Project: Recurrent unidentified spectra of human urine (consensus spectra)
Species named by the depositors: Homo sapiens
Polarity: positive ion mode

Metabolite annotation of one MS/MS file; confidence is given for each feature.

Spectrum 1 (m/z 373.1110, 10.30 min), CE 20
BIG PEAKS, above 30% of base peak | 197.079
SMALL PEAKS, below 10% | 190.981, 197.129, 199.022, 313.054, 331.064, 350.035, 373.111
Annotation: Ion C14H22NaO10+, likely [M+Na]+ of C14H22O10; structure open. (p = 0.98).
Annotated peaks: 197.079 C8H14NaO4+; 331.064 C11H16NaO10+ (loss of C3H6); 373.111 C14H22NaO10+ precursor

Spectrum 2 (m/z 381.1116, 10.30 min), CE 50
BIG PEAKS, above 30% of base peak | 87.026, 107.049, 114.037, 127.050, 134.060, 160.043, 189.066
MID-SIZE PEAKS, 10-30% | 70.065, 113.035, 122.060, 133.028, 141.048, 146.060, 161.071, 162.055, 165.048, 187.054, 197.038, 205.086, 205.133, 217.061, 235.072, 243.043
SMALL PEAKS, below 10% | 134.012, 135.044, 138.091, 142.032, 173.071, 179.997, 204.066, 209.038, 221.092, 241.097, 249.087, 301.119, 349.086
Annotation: Ion C17H21N2O6S+, likely [M+H]+ of C17H20N2O6S; structure open. Class: Peptidomimetics. (p = 0.98).
Annotated peaks: 70.065 C4H8N+; 87.026 C4H7S+; 107.049 C7H7O+; 113.035 C4H5N2O2+; 114.037 C5H8NS+; 122.060 C7H8NO+; 127.050 C5H7N2O2+; 133.028 C8H5O2+; 134.060 C8H8NO+; 135.044 C8H7O2+; 138.091 C8H12NO+; 141.048 C6H9N2S+; 142.032 C6H8NOS+; 146.060 C9H8NO+; 160.043 C6H10NO2S+; 161.071 C9H9N2O+; 162.055 C9H8NO2+; 165.048 C8H9N2S+; 173.071 C10H9N2O+; 179.997 C4H6NO5S+; 189.066 C10H9N2O2+; 204.066 C11H10NO3+; 205.086 C12H13O3+; 205.133 C12H17N2O+; 209.038 C9H9N2O2S+; 217.061 C11H9N2O3+; 221.092 C11H13N2O3+; 235.072 C11H11N2O4+; 241.097 C14H13N2O2+; 243.043 C9H11N2O4S+; 249.087 C12H13N2O4+; 301.119 C16H17N2O4+ (loss of CH4O2S); 349.086 C16H17N2O5S+ (loss of CH4O)

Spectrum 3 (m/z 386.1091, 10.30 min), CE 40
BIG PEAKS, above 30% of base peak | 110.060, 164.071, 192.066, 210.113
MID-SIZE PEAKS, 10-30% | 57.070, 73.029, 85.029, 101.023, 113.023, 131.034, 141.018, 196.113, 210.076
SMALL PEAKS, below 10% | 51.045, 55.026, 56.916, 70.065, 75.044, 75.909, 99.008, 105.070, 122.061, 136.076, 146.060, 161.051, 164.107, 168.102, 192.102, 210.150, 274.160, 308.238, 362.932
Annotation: Ion C16H20NO10+, likely [M+H]+ of C16H19NO10; structure open. Class: Organooxygen compounds. (p = 0.98).
Annotated peaks: 57.070 C4H9+; 70.065 C4H8N+; 73.029 C3H5O2+; 75.044 C3H7O2+; 85.029 C4H5O2+; 99.008 C4H3O3+; 101.023 C4H5O3+; 105.070 C8H9+; 110.060 C6H8NO+; 113.023 C5H5O3+; 122.061 C7H8NO+; 131.034 C5H7O4+; 136.076 C8H10NO+; 141.018 C6H5O4+; 146.060 C9H8NO+; 164.071 C9H10NO2+; 164.107 C10H14NO+; 168.102 C9H14NO2+; 192.066 C10H10NO3+; 192.102 C11H14NO2+; 196.113 C14H14N+; 210.076 C10H12NO4+; 210.113 C11H16NO3+

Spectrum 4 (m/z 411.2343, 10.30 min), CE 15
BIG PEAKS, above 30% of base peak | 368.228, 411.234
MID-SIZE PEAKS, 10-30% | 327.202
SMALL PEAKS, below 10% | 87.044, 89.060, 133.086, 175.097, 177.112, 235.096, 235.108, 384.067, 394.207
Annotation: Formula only (level 4): ion C17H35N2O9+; adduct uncertain.
Annotated peaks: 89.060 C4H9O2+; 133.086 C6H13O3+; 327.202 C14H31O8+ (loss of C3H4N2O); 368.228 C16H34NO8+ (loss of HNCO); 411.234 C17H35N2O9+ precursor

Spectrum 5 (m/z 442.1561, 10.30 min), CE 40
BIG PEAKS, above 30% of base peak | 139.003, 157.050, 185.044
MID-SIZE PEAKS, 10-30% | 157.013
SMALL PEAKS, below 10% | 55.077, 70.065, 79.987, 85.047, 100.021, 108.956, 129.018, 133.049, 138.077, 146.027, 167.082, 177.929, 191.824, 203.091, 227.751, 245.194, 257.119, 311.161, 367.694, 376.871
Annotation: Ion C16H28NO13+, likely [M+NH4]+ of C16H24O13; structure open. (p = 0.95).
Annotated peaks: 129.018 C5H5O4+; 133.049 C5H9O4+; 157.013 C6H5O5+; 157.050 C7H9O4+; 185.044 C8H9O5+; 203.091 C9H15O5+

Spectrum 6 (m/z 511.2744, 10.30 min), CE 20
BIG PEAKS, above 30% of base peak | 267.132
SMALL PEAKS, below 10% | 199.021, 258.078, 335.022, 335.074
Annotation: The ion is C22H40N4NaO8+. Class: Carboxylic acids and derivatives. (p = 0.98).
Annotated peaks: 267.132 C11H20N2NaO4+

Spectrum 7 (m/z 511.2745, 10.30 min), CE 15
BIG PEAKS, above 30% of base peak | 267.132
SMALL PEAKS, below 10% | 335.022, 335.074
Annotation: The ion is C22H40N4NaO8+. Class: Carboxylic acids and derivatives. (p = 0.98).
Annotated peaks: 267.132 C11H20N2NaO4+

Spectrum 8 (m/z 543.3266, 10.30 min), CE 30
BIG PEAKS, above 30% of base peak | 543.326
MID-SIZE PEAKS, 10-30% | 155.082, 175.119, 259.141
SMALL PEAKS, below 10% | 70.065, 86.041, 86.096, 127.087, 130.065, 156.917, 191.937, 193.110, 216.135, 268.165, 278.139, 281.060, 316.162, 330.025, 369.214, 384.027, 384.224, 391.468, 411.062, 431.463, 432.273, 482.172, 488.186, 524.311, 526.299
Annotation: Formula only (level 4): ion C23H43N8O7+; adduct uncertain.
Annotated peaks: 70.065 C4H8N+; 86.096 C5H12N+; 127.087 C6H11N2O+; 130.065 C9H8N+; 155.082 C7H11N2O2+; 175.119 C6H15N4O2+; 216.135 C9H18N3O3+; 259.141 C10H19N4O4+; 268.165 C13H22N3O3+; 278.139 C15H20NO4+; 316.162 C12H22N5O5+; 369.214 C17H29N4O5+; 432.273 C21H34N7O3+; 526.299 C23H40N7O7+ (loss of NH3); 543.326 C23H43N8O7+ precursor

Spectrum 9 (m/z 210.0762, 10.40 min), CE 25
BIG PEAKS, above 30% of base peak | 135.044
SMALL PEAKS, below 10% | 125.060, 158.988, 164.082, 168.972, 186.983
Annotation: The ion is C10H12NO4+. (p = 0.98).
Annotated peaks: 135.044 C8H7O2+ (loss of C2H5NO2)

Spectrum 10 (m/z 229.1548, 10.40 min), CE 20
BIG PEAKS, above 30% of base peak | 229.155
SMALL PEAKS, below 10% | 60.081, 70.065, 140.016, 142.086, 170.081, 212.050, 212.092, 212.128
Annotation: Ion formula probably C11H21N2O3+. (p = 0.88).
Annotated peaks: 60.081 C3H10N+; 70.065 C4H8N+; 142.086 C7H12NO2+ (loss of C4H9NO); 170.081 C8H12NO3+ (loss of C3H9N); 212.128 C11H18NO3+ (loss of NH3); 229.155 C11H21N2O3+ precursor

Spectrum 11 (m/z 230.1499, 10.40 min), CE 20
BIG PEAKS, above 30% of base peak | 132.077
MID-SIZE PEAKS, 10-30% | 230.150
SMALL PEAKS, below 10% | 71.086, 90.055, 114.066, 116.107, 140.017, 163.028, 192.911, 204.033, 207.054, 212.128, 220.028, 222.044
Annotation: Ion C10H20N3O3+, likely [M+H]+ of C10H19N3O3; structure open. (p = 0.95).
Annotated peaks: 90.055 C3H8NO2+; 132.077 C4H10N3O2+ (loss of C6H10O); 230.150 C10H20N3O3+ precursor

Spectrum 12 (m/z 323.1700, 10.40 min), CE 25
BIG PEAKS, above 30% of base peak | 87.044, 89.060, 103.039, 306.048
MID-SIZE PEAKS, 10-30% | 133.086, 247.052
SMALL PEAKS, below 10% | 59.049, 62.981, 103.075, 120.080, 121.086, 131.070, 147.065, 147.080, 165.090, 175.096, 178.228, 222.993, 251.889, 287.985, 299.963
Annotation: The ion is C14H27O8+. (p = 1.00).
Ranked candidates for C14H26O8 [M+H]+: 43% 1,4,7,10,13,16,19-heptaoxacyclohenicosan-2-one, O=C1COCCOCCOCCOCCOCCOCCO1; 57% not listed
Annotated peaks: 59.049 C3H7O+; 87.044 C4H7O2+; 89.060 C4H9O2+; 103.039 C4H7O3+; 103.075 C5H11O2+; 131.070 C6H11O3+; 133.086 C6H13O3+; 147.065 C6H11O4+

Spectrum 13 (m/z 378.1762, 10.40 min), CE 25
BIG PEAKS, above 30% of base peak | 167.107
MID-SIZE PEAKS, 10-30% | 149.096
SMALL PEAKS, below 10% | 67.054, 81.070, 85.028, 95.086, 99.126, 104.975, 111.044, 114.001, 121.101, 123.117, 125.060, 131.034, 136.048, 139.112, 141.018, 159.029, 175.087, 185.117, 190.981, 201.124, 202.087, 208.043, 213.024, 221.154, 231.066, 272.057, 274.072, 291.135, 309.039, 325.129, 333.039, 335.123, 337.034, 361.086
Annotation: Ion C16H28NO9+, likely [M+NH4]+ of C16H24O9; structure open. (p = 0.96).
Annotated peaks: 111.044 C6H7O2+; 121.101 C9H13+; 139.112 C9H15O+; 141.018 C6H5O4+; 149.096 C10H13O+; 167.107 C10H15O2+

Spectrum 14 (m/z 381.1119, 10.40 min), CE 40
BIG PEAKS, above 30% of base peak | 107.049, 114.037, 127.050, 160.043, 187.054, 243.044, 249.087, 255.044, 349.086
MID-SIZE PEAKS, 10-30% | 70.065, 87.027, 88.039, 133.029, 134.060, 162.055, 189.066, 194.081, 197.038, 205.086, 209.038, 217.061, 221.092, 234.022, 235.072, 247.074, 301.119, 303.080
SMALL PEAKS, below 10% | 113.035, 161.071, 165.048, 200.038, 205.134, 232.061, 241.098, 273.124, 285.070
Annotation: Ion C17H21N2O6S+, likely [M+H]+ of C17H20N2O6S; structure open. Class: Peptidomimetics. (p = 0.96).
Ranked candidates for C17H20N2O6S [M+H]+: 13% COC1(NC(=O)COc2ccccc2)C(=O)N2C(C(=O)O)C(C)(C)SC21; 87% not listed
Annotated peaks: 70.065 C4H8N+; 87.027 C4H7S+; 88.039 C3H6NO2+; 107.049 C7H7O+; 113.035 C4H5N2O2+; 114.037 C5H8NS+; 127.050 C5H7N2O2+; 133.029 C8H5O2+; 134.060 C8H8NO+; 160.043 C6H10NO2S+; 161.071 C9H9N2O+; 162.055 C9H8NO2+; 165.048 C8H9N2S+; 189.066 C10H9N2O2+; 194.081 C10H12NO3+; 200.038 C8H10NO3S+; 205.086 C12H13O3+; 205.134 C12H17N2O+; 217.061 C11H9N2O3+; 221.092 C11H13N2O3+; 232.061 C12H10NO4+; 234.022 C11H8NO3S+; 235.072 C11H11N2O4+; 241.098 C14H13N2O2+; 243.044 C9H11N2O4S+; 247.074 C9H15N2O4S+; 249.087 C12H13N2O4+; 255.044 C10H11N2O4S+; 273.124 C15H17N2O3+; 285.070 C15H13N2O2S+ (loss of C2H8O4); 301.119 C16H17N2O4+ (loss of CH4O2S); 303.080 C15H15N2O3S+ (loss of C2H6O3); 349.086 C16H17N2O5S+ (loss of CH4O)

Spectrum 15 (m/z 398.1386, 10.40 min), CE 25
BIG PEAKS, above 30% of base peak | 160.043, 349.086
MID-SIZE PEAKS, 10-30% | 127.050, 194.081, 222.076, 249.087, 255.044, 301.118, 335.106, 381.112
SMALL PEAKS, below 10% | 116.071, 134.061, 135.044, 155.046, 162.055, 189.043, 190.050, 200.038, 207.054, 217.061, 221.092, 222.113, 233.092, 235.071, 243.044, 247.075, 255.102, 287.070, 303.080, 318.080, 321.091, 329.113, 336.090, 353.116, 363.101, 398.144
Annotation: The ion is C17H24N3O6S+. (p = 1.00).
Annotated peaks: 127.050 C5H7N2O2+; 160.043 C6H10NO2S+; 194.081 C10H12NO3+; 217.061 C11H9N2O3+; 221.092 C11H13N2O3+; 222.076 C11H12NO4+; 222.113 C12H16NO3+; 235.071 C11H11N2O4+; 247.075 C9H15N2O4S+; 249.087 C12H13N2O4+; 255.044 C10H11N2O4S+; 287.070 C11H15N2O5S+; 301.118 C16H17N2O4+ (loss of CH7NO2S); 321.091 C15H17N2O4S+ (loss of C2H7NO2); 335.106 C16H19N2O4S+ (loss of CH5NO2); 349.086 C16H17N2O5S+ (loss of CH7NO); 381.112 C17H21N2O6S+ (loss of NH3)

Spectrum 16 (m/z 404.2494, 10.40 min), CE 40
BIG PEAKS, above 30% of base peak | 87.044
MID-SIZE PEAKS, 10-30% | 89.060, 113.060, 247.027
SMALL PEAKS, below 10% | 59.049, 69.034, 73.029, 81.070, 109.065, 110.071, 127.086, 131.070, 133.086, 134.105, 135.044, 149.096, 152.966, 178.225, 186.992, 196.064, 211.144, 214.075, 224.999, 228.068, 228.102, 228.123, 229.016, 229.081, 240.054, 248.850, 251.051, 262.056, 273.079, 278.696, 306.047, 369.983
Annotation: The ion is C16H38NO10+. This ion alone may not settle the call. (p = 0.94).
Annotated peaks: 87.044 C4H7O2+; 89.060 C4H9O2+; 109.065 C7H9O+; 113.060 C6H9O2+

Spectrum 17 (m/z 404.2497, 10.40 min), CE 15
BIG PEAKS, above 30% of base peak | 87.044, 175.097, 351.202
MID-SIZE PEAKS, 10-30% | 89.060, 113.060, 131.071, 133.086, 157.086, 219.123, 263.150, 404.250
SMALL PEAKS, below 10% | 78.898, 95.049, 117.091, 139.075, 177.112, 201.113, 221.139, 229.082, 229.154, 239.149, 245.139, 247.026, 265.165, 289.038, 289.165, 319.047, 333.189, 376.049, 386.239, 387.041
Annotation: The ion is C16H38NO10+. This ion alone may not settle the call. (p = 0.95).
Annotated peaks: 87.044 C4H7O2+; 89.060 C4H9O2+; 95.049 C6H7O+; 113.060 C6H9O2+; 117.091 C6H13O2+; 131.071 C6H11O3+; 133.086 C6H13O3+; 157.086 C8H13O3+; 175.097 C8H15O4+; 177.112 C8H17O4+; 201.113 C10H17O4+; 219.123 C10H19O5+; 351.202 C16H31O8+ (loss of 2 H2O + NH3); 386.239 C16H36NO9+ (loss of H2O); 404.250 C16H38NO10+ precursor

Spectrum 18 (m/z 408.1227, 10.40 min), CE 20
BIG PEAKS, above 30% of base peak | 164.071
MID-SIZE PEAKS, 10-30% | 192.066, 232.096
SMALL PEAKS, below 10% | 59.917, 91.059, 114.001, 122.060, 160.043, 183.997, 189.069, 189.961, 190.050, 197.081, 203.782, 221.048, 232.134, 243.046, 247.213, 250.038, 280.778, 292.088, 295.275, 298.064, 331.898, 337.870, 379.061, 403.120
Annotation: Ion C18H22N3O6S+, likely [M+H]+ of C18H21N3O6S; structure open. Class: Peptidomimetics. (p = 0.96).
Ranked candidates for C18H21N3O6S [M+H]+: 9% CC(=O)NC(C(=O)NC1C(=O)N2C1SC(C)(C)C2C(=O)O)c1ccc(O)cc1 (in silico); 5% CC(=O)Oc1ccc(C(N)C(=O)NC2C(=O)N3C2SC(C)(C)C3C(=O)O)cc1; 86% not listed
Annotated peaks: 114.001 C4H4NOS+; 122.060 C7H8NO+; 160.043 C6H10NO2S+; 164.071 C9H10NO2+; 190.050 C10H8NO3+; 192.066 C10H10NO3+; 232.134 C14H18NO2+
